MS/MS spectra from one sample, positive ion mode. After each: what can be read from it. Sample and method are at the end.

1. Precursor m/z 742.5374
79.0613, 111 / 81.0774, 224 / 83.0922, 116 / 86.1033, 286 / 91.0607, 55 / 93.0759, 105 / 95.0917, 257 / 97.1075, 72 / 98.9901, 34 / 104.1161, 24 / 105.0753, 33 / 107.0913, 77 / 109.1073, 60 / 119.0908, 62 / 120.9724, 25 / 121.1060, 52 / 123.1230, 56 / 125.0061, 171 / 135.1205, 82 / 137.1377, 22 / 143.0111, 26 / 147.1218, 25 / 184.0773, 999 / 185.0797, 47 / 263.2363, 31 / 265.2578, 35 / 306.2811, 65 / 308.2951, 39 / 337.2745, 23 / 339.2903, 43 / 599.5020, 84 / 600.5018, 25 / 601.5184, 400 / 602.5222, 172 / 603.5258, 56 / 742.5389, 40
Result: The ion is C41H77NO8P+. Likely class: Glycerophospholipids. RT = 5.7 min.
Assigned peaks: 184.0773 C12H10NO+ | 306.2811 C20H36NO+ | 339.2903 C21H39O3+ | 601.5184 C39H69O4+ | 742.5389 precursor

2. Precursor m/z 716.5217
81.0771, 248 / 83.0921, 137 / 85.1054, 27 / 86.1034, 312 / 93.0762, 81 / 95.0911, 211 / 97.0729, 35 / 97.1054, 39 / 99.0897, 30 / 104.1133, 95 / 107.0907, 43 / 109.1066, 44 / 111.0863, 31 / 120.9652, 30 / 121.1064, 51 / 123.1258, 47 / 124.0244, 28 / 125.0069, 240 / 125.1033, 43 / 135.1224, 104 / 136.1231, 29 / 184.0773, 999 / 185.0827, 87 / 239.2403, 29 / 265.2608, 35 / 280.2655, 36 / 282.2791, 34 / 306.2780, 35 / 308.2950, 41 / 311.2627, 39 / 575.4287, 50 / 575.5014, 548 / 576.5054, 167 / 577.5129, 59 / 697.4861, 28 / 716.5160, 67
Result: The ion is C39H75NO8P+. RT = 5.6 min.
Assigned peaks: 184.0773 C12H10NO+ | 308.2950 C20H38NO+

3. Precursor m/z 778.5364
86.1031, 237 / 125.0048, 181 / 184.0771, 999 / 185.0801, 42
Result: C44H77NO8P+; most likely C44H76NO8P as [M+H]+. No structure assigned. RT = 5.4 min.
Assigned peaks: 184.0771 C12H10NO+

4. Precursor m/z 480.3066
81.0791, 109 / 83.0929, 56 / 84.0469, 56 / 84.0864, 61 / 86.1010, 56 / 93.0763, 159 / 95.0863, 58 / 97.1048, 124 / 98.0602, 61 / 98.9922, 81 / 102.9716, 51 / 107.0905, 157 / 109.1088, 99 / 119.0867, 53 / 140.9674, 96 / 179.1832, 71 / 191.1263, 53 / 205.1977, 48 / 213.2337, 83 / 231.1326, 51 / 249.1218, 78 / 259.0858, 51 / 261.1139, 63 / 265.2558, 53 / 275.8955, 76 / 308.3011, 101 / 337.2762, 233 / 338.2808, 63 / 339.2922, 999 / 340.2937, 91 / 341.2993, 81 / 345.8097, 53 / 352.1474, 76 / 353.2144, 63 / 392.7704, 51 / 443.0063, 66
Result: LPE 18:1, C23H46NO7P, [M+H]+; lysophosphatidylethanolamine by its class-specific fragments. Double-bond position and branching are not determined. RT = 8.8 min.
Assigned peaks: 95.0863 C7H11+ | 98.0602 C5H8NO+ | 119.0867 C9H11+ | 205.1977 C15H25+ | 261.1139 C15H17O4+ | 265.2558 C18H33O+ | 337.2762 C21H37O3+ | 339.2922 C21H39O3+

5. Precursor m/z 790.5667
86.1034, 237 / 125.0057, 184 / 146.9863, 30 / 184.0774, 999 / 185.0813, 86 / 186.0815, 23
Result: C42H81NO10P+; most likely C42H80NO10P as [M+H]+. No structure assigned. RT = 6.0 min.
Assigned peaks: 184.0774 C12H10NO+

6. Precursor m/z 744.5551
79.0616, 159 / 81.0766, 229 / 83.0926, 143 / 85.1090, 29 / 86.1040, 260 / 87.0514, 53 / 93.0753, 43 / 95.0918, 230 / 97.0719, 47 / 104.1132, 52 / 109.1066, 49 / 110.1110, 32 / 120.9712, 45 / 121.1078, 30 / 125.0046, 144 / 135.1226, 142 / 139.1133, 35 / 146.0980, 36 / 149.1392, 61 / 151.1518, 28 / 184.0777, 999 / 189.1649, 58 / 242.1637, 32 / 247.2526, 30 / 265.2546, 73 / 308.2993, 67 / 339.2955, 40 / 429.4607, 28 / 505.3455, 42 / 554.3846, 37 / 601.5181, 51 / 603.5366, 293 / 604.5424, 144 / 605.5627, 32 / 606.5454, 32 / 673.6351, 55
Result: The ion is C41H79NO8P+. RT = 7.6 min.
Assigned peaks: 184.0777 C12H10NO+ | 189.1649 C14H21+ | 265.2546 C18H33O+ | 603.5366 C39H71O4+

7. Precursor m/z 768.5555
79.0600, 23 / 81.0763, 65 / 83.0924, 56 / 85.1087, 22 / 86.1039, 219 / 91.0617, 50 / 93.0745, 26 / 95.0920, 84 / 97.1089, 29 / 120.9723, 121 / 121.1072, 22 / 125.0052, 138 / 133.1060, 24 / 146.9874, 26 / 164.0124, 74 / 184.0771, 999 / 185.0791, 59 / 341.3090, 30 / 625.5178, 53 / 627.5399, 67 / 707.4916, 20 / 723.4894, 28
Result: The ion is C43H79NO8P+. Likely class: Glycerophospholipids. RT = 6.8 min.
Assigned peaks: 164.0124 C4H7NO4P+ | 184.0771 C12H10NO+ | 627.5399 C41H71O4+

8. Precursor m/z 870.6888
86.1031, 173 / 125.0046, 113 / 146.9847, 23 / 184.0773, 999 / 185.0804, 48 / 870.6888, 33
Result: C50H97NO8P+; most likely C50H96NO8P as [M+H]+. No structure assigned. RT = 8.8 min.
Assigned peaks: 184.0773 C12H10NO+ | 870.6888 precursor

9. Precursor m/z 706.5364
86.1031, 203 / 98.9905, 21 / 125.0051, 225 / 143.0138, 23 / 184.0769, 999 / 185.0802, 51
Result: C38H77NO8P+; most likely C38H76NO8P as [M+H]+. No structure assigned. RT = 5.4 min.
Assigned peaks: 184.0769 C12H10NO+

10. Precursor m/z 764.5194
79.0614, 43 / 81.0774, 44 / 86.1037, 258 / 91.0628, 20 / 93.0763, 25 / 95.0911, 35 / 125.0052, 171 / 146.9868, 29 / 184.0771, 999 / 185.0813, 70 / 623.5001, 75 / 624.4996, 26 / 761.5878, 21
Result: The ion is C43H75NO8P+. Likely class: Glycerophospholipids. RT = 5.4 min.
Assigned peaks: 184.0771 C12H10NO+

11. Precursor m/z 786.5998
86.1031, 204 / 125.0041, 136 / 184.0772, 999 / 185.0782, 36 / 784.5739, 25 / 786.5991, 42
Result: The ion is C44H85NO8P+. RT = 7.8 min.
Assigned peaks: 184.0772 C12H10NO+ | 786.5991 precursor

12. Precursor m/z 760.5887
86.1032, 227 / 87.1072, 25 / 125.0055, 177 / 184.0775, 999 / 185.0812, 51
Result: C42H83NO8P+; most likely C42H82NO8P as [M+H]+. No structure assigned. RT = 7.9 min.
Assigned peaks: 184.0775 C12H10NO+

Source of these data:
Organism or sample type: Mus musculus
Acquired on: impact
Sample: treatment: uninfected control; time: 8 weeks post-infection; extract: organic (dichloromethane:methanol 3:1); material: ear tissue, lesion-adjacent edge or matched edge
Dataset: Leishmania major ear infection Apr 2017
